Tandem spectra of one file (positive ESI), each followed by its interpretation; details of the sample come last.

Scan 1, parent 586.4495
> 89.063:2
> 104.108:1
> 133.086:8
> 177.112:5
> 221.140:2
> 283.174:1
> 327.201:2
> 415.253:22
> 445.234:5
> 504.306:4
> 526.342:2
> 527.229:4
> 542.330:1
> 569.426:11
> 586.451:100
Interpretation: Ion C29H64NO10+, likely [M+NH4]+ of C29H60O10; structure open. Class: Organooxygen compounds. Confidence 0.93. RT 79 s.
Chance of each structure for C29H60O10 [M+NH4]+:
  CCCCCCCCCCCOCCOCCOCCOCCOCCOCCOCCOCCOCCO 0.24
  CCCCCCCCCC(C)OCCOCCOCCOCCOCCOCCOCCOCCOCCO (in silico) 0.05
  other 0.71
Peak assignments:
  133.086 C6H13O3+
  177.112 C8H17O4+
  221.140 C10H21O5+
  283.174 C12H27O7+
  327.201 C14H31O8+
  415.253 C18H39O10+ loss of C11H25N
  569.426 C29H61O10+ loss of NH3
  586.451 C29H64NO10+ (precursor)

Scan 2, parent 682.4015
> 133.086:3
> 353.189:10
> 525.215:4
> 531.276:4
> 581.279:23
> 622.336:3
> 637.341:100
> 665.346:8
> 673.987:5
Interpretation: No annotation. RT 207 s.

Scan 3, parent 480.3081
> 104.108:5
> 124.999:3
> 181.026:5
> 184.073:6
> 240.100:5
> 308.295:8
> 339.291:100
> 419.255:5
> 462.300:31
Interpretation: Composition C23H47NO7P+; not identified further. Class: Glycerophospholipids. Confidence 1.00. RT 111 s.
Peak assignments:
  104.108 C5H14NO+
  181.026 C5H10O5P+
  184.073 C5H15NO4P+
  308.295 C20H38NO+ loss of C3H9O6P
  339.291 C21H39O3+ loss of C2H8NO4P
  419.255 C21H40O6P+ loss of C2H7NO
  462.300 C23H45NO6P+ loss of H2O

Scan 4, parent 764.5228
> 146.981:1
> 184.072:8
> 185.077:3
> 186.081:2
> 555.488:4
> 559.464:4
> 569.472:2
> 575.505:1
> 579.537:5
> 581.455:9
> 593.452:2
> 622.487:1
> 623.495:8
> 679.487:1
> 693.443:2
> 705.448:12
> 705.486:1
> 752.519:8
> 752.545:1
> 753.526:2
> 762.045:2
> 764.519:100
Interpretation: Ion C41H76NNaO8P+, likely [M+Na]+ of C41H76NO8P; structure open. Class: Glycerophospholipids. Confidence 0.94. RT 342 s.
Peak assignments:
  146.981 C2H5NaO4P+
  693.443 C37H67NaO8P+ loss of C4H9N
  705.448 C38H67NaO8P+ loss of C3H9N
  764.519 C41H76NNaO8P+ (precursor)

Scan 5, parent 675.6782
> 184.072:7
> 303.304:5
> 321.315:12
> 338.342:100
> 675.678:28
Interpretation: Composition C44H87N2O2+; not identified further. Class: Fatty Acyls. Confidence 0.98. RT 272 s.
Peak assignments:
  303.304 C22H39+
  321.315 C22H41O+
  338.342 C22H44NO+
  675.678 C44H87N2O2+ (precursor)

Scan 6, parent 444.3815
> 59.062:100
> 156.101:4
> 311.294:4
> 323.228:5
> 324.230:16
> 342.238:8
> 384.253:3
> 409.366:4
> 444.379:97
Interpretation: Not annotated. RT 201 s.

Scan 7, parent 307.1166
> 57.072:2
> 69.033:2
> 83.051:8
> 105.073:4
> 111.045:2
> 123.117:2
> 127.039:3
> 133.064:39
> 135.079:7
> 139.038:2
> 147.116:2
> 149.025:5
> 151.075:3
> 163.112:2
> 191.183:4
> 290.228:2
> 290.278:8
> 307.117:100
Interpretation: Composition C16H19O6+; not identified further. Confidence 0.96. RT 131 s.
Peak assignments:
  69.033 C4H5O+
  83.051 C5H7O+
  111.045 C6H7O2+ loss of C10H12O4
  123.117 C9H15+ loss of C7H4O6
  127.039 C6H7O3+ loss of C10H12O3
  133.064 C9H9O+ loss of C7H10O5
  135.079 C9H11O+ loss of C7H8O5
  147.116 C11H15+ loss of C5H4O6
  151.075 C9H11O2+ loss of C7H8O4
  163.112 C11H15O+ loss of C5H4O5
  307.117 C16H19O6+ (precursor)

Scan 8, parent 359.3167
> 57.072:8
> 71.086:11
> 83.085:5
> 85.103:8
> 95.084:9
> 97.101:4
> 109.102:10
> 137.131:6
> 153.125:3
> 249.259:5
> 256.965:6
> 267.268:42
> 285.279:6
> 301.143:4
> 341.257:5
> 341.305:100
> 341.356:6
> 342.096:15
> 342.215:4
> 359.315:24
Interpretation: Level 3: C21H42O4 | [M+H]+ | MG 18:0 or isomer. Branching and the place of the chain on the backbone are not determined. Belongs to monoacylglycerol. RT 224 s.
Peak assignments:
  71.086 C5H11+
  83.085 C6H11+
  95.084 C7H11+
  97.101 C7H13+
  109.102 C8H13+
  249.259 C18H33+ loss of C3H10O4
  267.268 C18H35O+ loss of C3H8O3
  285.279 C18H37O2+ loss of C3H6O2
  341.305 C21H41O3+ loss of H2O
  359.315 C21H43O4+ (precursor)

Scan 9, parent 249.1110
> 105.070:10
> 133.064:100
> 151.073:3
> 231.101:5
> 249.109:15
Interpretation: Composition C14H17O4+; not identified further. Confidence 1.00. RT 75 s.
Peak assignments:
  105.070 C8H9+ loss of C6H8O4
  133.064 C9H9O+ loss of C5H8O3
  231.101 C14H15O3+ loss of H2O

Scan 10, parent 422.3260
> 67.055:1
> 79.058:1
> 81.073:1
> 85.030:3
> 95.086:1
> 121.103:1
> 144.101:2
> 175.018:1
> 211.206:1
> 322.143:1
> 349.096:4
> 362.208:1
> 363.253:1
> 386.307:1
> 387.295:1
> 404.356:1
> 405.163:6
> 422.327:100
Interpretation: [M+H]+ of CAR 18:3, C25H43NO4 (rule-based lipid annotation). RT 66 s.
Peak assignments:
  67.055 C5H7+
  85.030 C4H5O2+
  95.086 C7H11+
  144.101 C7H14NO2+
  211.206 C14H27O+
  363.253 C22H35O4+ loss of C3H9N
  386.307 C25H40NO2+ loss of 2 H2O
  422.327 C25H44NO4+ (precursor)

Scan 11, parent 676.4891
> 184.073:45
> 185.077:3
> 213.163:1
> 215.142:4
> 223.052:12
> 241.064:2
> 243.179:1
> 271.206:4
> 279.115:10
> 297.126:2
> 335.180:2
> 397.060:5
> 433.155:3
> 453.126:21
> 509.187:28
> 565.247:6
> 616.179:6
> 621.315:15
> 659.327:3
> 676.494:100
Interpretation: PC 28:1, C36H70NO8P, [M+H]+; phosphatidylcholine by its class-specific fragments. Sum composition; the individual chains are not resolved. RT 290 s.
Peak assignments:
  184.073 C5H15NO4P+
  215.142 C15H19O+
  271.206 C19H27O+
  676.494 C36H71NO8P+ (precursor)

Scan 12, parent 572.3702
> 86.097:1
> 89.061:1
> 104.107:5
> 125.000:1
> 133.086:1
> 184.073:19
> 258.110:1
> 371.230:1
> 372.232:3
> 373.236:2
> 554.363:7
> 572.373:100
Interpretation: LPC 22:4, C30H54NO7P, [M+H]+; lysophosphatidylcholine by its class-specific fragments. RT 112 s.
Peak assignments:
  104.107 C5H14NO+
  125.000 C2H6O4P+
  184.073 C5H15NO4P+
  372.232 C19H35NO4P+
  373.236 C16H38O7P+ loss of C14H17N
  554.363 C30H53NO6P+ loss of H2O
  572.373 C30H55NO7P+ (precursor)

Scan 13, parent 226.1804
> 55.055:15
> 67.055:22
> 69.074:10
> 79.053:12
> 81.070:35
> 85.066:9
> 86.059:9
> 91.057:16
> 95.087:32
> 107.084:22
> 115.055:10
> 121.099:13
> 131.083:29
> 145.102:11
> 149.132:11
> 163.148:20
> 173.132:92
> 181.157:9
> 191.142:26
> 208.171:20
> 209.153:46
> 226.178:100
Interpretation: Composition C13H24NO2+; not identified further. Confidence 1.00. RT 187 s.
Peak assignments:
  55.055 C4H7+ loss of C9H17NO2
  67.055 C5H7+ loss of C8H17NO2
  79.053 C6H7+ loss of C7H17NO2
  81.070 C6H9+ loss of C7H15NO2
  86.059 C4H8NO+ loss of C9H16O
  95.087 C7H11+ loss of C6H13NO2
  107.084 C8H11+ loss of C5H13NO2
  115.055 C9H7+ loss of C4H17NO2
  145.102 C11H13+ loss of C2H11NO2
  149.132 C11H17+ loss of C2H7NO2
  163.148 C12H19+ loss of CH5NO2
  173.132 C13H17+ loss of 2 H2O + NH3
  191.142 C13H19O+ loss of H2O + NH3
  208.171 C13H22NO+ loss of H2O
  209.153 C13H21O2+ loss of NH3
  226.178 C13H24NO2+ (precursor)

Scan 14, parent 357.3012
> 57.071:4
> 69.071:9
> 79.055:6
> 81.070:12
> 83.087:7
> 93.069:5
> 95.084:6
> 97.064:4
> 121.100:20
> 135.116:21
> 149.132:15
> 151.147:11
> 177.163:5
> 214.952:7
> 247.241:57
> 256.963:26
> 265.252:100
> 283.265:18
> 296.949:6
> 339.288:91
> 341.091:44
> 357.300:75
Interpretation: Composition C21H41O4+; not identified further. Class: Glycerolipids. Confidence 1.00. RT 180 s.
Peak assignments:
  69.071 C5H9+
  79.055 C6H7+
  81.070 C6H9+
  93.069 C7H9+
  97.064 C6H9O+
  121.100 C9H13+
  135.116 C10H15+
  149.132 C11H17+
  151.147 C11H19+
  177.163 C13H21+ loss of C8H20O4
  247.241 C18H31+ loss of C3H10O4
  265.252 C18H33O+ loss of C3H8O3
  283.265 C18H35O2+ loss of C3H6O2
  339.288 C21H39O3+ loss of H2O
  357.300 C21H41O4+ (precursor)

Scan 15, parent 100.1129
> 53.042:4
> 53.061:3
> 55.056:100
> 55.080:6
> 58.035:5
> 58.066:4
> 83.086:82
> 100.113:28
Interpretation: Composition C6H14N+; not identified further. Class: Organonitrogen compounds. Confidence 0.92. RT 231 s.
Peak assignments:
  55.056 C4H7+ loss of C2H7N
  83.086 C6H11+ loss of NH3
  100.113 C6H14N+ (precursor)

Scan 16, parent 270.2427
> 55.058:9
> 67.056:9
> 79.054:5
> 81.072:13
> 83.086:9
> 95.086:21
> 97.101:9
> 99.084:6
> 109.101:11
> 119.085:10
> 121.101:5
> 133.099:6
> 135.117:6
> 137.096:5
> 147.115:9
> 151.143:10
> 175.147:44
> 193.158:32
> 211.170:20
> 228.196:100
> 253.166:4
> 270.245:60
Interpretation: Composition C16H32NO2+; not identified further. Confidence 0.98. RT 185 s.
Peak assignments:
  67.056 C5H7+
  79.054 C6H7+ loss of C10H25NO2
  83.086 C6H11+ loss of C10H21NO2
  95.086 C7H11+ loss of C9H21NO2
  97.101 C7H13+ loss of C9H19NO2
  109.101 C8H13+ loss of C8H19NO2
  119.085 C9H11+ loss of C7H21NO2
  121.101 C9H13+ loss of C7H19NO2
  135.117 C10H15+ loss of C6H17NO2
  137.096 C9H13O+ loss of C7H19NO
  175.147 C13H19+ loss of C3H13NO2
  193.158 C13H21O+ loss of C3H11NO
  211.170 C13H23O2+ loss of C3H9N
  228.196 C13H26NO2+ loss of C3H6
  270.245 C16H32NO2+ (precursor)

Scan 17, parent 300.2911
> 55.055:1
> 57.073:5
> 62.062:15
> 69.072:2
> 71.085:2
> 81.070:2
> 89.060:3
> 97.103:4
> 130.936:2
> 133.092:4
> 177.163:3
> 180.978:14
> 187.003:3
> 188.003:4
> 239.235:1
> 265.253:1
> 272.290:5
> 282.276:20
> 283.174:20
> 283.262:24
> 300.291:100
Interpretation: Fragments are those of a N-acylethanolamine. Mass fits NAE 16:0, C18H37NO2, as [M+H]+. The spectrum gives chain length, not branching or attachment site. RT 142 s.
Peak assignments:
  62.062 C2H8NO+
  71.085 C5H11+
  81.070 C6H9+
  239.235 C16H31O+ loss of C2H7NO
  265.253 C18H33O+ loss of H2O + NH3
  283.262 C18H35O2+ loss of NH3
  300.291 C18H38NO2+ (precursor)

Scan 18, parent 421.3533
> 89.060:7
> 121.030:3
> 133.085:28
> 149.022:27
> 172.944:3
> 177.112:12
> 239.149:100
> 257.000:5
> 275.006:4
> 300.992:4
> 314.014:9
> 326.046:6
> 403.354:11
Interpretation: Ion C23H49O6+, likely [M+H]+ of C23H48O6; structure open. Class: Organooxygen compounds. Confidence 0.90. RT 126 s.
Chance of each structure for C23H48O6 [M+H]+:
  2-[2-[2-[2-(2-tridecoxyethoxy)ethoxy]ethoxy]ethoxy]ethanol, CCCCCCCCCCCCCOCCOCCOCCOCCOCCO 0.08
  CCCCCCCCCCCC(C)OCCOCCOCCOCCOCCO (in silico) 0.04
  other 0.88
Peak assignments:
  239.149 C10H23O6+ loss of C13H26

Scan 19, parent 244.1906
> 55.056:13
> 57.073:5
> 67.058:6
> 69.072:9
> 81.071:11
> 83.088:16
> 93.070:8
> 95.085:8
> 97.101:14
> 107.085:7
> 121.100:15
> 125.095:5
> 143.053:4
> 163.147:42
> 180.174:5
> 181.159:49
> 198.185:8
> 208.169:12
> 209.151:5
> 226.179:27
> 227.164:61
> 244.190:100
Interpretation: Level 3: related to the [M+H]+ ion of Brassylic acid, O=C(O)CCCCCCCCCCCC(=O)O, with +HN -O (-0.9840 Da). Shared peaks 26, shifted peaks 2. Ion C13H26NO3+, neutral C13H25NO3. The formula is firmer than the structure. RT 200 s.
Peak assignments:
  81.071 C6H9+ loss of C7H17NO3
  93.070 C7H9+ loss of C6H17NO3
  95.085 C7H11+ loss of C6H15NO3
  97.101 C7H13+ loss of C6H13NO3
  107.085 C8H11+ loss of C5H15NO3
  121.100 C9H13+ loss of C4H13NO3
  125.095 C8H13O+ loss of C5H13NO2
  163.147 C12H19+ loss of CH7NO3
  180.174 C12H22N+ loss of CH2O2 + H2O
  181.159 C12H21O+ loss of CH5NO2
  198.185 C12H24NO+ loss of CH2O2
  208.169 C13H22NO+ loss of 2 H2O
  226.179 C13H24NO2+ loss of H2O
  227.164 C13H23O3+ loss of NH3
  244.190 C13H26NO3+ (precursor)

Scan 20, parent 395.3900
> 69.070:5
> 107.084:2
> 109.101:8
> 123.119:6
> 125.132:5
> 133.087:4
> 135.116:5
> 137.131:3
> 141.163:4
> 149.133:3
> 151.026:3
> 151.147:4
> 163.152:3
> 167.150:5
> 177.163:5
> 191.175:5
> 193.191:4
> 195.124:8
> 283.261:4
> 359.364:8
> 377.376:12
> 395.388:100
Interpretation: Composition C26H51O2+; not identified further. Confidence 0.95. RT 226 s.
Peak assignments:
  69.070 C5H9+
  109.101 C8H13+
  125.132 C9H17+
  135.116 C10H15+
  137.131 C10H17+
  141.163 C10H21+
  149.133 C11H17+
  151.147 C11H19+
  177.163 C13H21+
  283.261 C18H35O2+ loss of C8H16
  359.364 C26H47+ loss of 2 H2O
  377.376 C26H49O+ loss of H2O
  395.388 C26H51O2+ (precursor)

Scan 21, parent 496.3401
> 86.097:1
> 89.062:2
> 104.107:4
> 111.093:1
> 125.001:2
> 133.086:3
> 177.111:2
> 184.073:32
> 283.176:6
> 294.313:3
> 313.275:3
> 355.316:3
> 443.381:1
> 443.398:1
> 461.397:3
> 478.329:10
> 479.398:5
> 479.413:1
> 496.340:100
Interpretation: Composition C24H51NO7P+; not identified further. Class: Glycerophospholipids. Confidence 1.00. RT 181 s.
Peak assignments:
  104.107 C5H14NO+
  125.001 C2H6O4P+
  184.073 C5H15NO4P+
  294.313 C20H40N+
  313.275 C19H37O3+ loss of C5H14NO4P
  478.329 C24H49NO6P+ loss of H2O
  496.340 C24H51NO7P+ (precursor)

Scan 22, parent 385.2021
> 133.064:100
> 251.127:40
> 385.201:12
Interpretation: Composition C23H29O5+; not identified further. Confidence 0.99. RT 57 s.
Peak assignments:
  133.064 C9H9O+
  251.127 C14H19O4+ loss of C9H10O
  385.201 C23H29O5+ (precursor)

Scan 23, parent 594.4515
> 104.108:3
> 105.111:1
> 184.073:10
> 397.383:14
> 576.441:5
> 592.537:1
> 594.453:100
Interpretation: Level 3: LPC 23:0 | C31H64NO7P | [M+H]+. RT 289 s.
Peak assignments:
  104.108 C5H14NO+
  184.073 C5H15NO4P+
  397.383 C29H49+ loss of C2H16NO7P
  576.441 C31H63NO6P+ loss of H2O
  594.453 C31H65NO7P+ (precursor)

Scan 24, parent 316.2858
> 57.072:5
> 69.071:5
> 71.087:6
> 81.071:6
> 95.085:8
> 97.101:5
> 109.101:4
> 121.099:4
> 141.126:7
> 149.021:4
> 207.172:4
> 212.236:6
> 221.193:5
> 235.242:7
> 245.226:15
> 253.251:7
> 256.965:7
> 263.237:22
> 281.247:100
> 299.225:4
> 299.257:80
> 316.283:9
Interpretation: Composition C18H38NO3+; not identified further. Class: Fatty Acyls. Confidence 1.00. RT 65 s.
Peak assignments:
  69.071 C5H9+
  71.087 C5H11+
  81.071 C6H9+
  95.085 C7H11+
  97.101 C7H13+
  109.101 C8H13+
  212.236 C14H30N+ loss of C4H8O3
  235.242 C17H31+ loss of CH7NO3
  245.226 C18H29+ loss of H9NO3
  253.251 C17H33O+ loss of CH5NO2
  263.237 C18H31O+ loss of 2 H2O + NH3
  281.247 C18H33O2+ loss of H2O + NH3
  299.257 C18H35O3+ loss of NH3
  316.283 C18H38NO3+ (precursor)

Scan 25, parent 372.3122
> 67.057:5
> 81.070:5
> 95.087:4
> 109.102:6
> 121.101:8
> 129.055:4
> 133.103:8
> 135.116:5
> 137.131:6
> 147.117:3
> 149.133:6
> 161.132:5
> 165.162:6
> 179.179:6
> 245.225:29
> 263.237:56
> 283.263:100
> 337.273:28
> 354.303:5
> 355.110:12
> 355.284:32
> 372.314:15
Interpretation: Composition C21H42NO4+; not identified further. Confidence 1.00. RT 142 s.
Peak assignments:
  81.070 C6H9+
  109.102 C8H13+
  121.101 C9H13+
  129.055 C6H9O3+
  133.103 C10H13+
  135.116 C10H15+
  149.133 C11H17+
  161.132 C12H17+
  165.162 C12H21+
  179.179 C13H23+ loss of C8H19NO4
  245.225 C18H29+ loss of C3H13NO4
  263.237 C18H31O+ loss of C3H11NO3
  283.263 C18H35O2+ loss of C3H7NO2
  337.273 C21H37O3+ loss of H2O + NH3
  354.303 C21H40NO3+ loss of H2O
  355.284 C21H39O4+ loss of NH3
  372.314 C21H42NO4+ (precursor)

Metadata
Organism or sample type: Homo sapiens
Study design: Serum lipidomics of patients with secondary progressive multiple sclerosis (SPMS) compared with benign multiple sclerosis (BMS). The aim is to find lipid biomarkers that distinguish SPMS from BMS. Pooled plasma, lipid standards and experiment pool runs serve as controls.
Preparation in this study: Serum lipid extraction.
Material: serum
Method: LC-QTOF positive mode
Clinical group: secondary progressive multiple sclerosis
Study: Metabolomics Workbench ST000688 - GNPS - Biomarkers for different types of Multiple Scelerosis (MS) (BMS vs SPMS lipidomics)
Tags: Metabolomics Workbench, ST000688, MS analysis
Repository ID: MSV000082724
